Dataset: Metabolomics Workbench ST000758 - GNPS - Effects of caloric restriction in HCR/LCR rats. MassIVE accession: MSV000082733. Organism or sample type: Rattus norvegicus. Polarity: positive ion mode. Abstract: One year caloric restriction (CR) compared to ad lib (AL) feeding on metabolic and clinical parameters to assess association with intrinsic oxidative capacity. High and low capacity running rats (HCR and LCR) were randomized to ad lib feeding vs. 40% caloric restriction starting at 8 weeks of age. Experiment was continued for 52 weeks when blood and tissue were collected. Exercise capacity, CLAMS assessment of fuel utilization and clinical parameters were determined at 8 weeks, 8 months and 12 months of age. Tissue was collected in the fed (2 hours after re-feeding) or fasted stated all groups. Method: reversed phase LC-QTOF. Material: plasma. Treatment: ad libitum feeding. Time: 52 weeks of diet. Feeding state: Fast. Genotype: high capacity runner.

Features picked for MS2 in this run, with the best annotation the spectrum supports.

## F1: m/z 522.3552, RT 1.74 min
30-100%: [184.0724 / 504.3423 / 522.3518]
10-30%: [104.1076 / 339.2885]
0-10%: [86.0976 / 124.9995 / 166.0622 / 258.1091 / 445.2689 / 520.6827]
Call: Level 3: LPC 18:1 | C26H52NO7P | [M+H]+.
Annotated peaks: 104.1076 C5H14NO+; 124.9995 C2H6O4P+; 166.0622 C5H13NO3P+; 184.0724 C5H15NO4P+; 258.1091 C8H21NO6P+; 339.2885 C21H39O3+; 445.2689 C23H42O6P+ loss of C3H11NO; 504.3423 C26H51NO6P+ loss of H2O; 522.3518 precursor

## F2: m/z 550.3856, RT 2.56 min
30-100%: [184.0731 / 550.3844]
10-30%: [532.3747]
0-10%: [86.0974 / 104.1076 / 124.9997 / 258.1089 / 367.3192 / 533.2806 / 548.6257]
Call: lysophosphatidylcholine; LPC 20:1; C28H56NO7P; [M+H]+. Double-bond position and branching are not determined.
Annotated peaks: 104.1076 C5H14NO+; 124.9997 C2H6O4P+; 184.0731 C5H15NO4P+; 367.3192 C23H43O3+; 532.3747 C28H55NO6P+ loss of H2O; 550.3844 precursor

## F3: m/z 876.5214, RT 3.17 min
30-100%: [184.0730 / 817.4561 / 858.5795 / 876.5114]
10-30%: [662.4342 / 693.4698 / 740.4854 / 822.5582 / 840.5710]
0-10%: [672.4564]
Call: Not annotated.
